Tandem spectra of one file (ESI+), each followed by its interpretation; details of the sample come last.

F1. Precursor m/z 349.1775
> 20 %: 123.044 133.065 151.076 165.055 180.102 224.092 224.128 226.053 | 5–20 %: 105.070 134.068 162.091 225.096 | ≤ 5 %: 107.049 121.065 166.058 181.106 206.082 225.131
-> Ion formula C18H25N2O5+; adduct and structure open. Confidence 0.93. Observed at 198 s.

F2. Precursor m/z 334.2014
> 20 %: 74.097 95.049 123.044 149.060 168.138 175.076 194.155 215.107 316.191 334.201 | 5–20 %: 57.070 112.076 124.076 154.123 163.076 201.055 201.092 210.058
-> Main product ions: 168.138 C10H18NO+, 123.044 C7H7O2+. Likely formula C19H27NO4 ([M+H]+, ion C19H28NO4+). Confidence 0.83. Observed at 211 s.
Candidates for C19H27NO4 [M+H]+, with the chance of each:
- CC(C)CNC(=O)C=CC=CCC(O)CCc1ccc(O)c(O)c1 (in silico) 17%
- not listed 83%

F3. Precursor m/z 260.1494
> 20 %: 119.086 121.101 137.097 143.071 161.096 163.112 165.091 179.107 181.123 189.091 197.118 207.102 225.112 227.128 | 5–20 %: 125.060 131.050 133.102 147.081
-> Assigned ions: 207.102 C12H15O3+, 165.091 C10H13O2+, 161.096 C11H13O+. Ion formula C12H22NO5+; adduct and structure open. Confidence 1.00. Observed at 189 s.

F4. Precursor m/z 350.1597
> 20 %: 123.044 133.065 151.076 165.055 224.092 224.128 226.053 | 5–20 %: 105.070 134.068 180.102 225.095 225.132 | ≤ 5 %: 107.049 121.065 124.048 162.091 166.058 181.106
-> Assigned ions: 224.128 C12H18NO3+, 165.055 C9H9O3+, 133.065 C9H9O+. Ion formula C18H24NO6+; adduct and structure open. Confidence 0.98. Observed at 200 s.

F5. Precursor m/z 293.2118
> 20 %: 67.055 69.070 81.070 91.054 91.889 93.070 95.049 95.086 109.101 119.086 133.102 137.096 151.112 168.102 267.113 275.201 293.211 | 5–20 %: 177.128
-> Main product ions: 275.201 C18H27O2+, 151.112 C10H15O+, 119.086 C9H11+, 95.086 C7H11+. Likely formula C18H28O3 ([M+H]+, ion C18H29O3+). Confidence 0.86. Observed at 197 s.

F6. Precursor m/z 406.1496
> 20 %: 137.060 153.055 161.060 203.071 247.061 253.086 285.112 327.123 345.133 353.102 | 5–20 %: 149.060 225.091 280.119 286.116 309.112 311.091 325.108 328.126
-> Fragment formulas: 353.102 C20H17O6+, 345.133 C19H21O6+, 327.123 C19H19O5+, 285.112 C17H17O4+, 203.071 C12H11O3+, 161.060 C10H9O2+. Likely formula C20H20O8 ([M+NH4]+, ion C20H24NO8+). Confidence 0.97. Observed at 203 s.
Candidates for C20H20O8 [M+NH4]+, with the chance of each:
- COc1cc(C2Oc3c(OC)cc(CCC(=O)O)cc3C2C(=O)O)ccc1O (in silico) 12%
- COc1cc(C2OC(O)C3C(c4ccc(O)c(OC)c4)OC(=O)C23)ccc1O 4%
- COc1cc(C2c3cc(O)c(OC)cc3C(CC(=O)O)C2C(=O)O)ccc1O 4%
- not listed 80%

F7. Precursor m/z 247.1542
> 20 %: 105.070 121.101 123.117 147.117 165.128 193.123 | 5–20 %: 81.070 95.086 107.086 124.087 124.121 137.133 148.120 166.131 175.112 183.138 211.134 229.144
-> Fragment formulas: 193.123 C12H17O2+, 165.128 C11H17O+, 147.117 C11H15+, 123.117 C9H15+. Likely formula C12H22O5 ([M+H]+, ion C12H23O5+). Confidence 0.94. Observed at 194 s.
Candidates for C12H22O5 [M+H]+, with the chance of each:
- 3-hydroxydodecanedioic acid, O=C(O)CCCCCCCCC(O)CC(=O)O 30%
- 6-hydroxydodecanedioic acid, O=C(O)CCCCCC(O)CCCCC(=O)O 8%
- 5-hydroxydodecanedioic acid, O=C(O)CCCCCCC(O)CCCC(=O)O 5%
- not listed 57%

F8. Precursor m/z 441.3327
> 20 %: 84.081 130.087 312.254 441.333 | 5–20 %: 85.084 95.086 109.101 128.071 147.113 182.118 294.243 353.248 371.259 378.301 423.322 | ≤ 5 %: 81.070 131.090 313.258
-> Assigned ions: 312.254 C18H34NO3+, 130.087 C6H12NO2+, 84.081 C5H10N+. Likely formula C24H44N2O5 ([M+H]+, ion C24H45N2O5+). Confidence 0.90. Observed at 209 s.

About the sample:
Source: Homo sapiens
Mass spectrometer: Q Exactive
Preparation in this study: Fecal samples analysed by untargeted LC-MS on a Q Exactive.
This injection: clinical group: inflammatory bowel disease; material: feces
Data set: IBD Stool Samples Metabolomics
Keywords: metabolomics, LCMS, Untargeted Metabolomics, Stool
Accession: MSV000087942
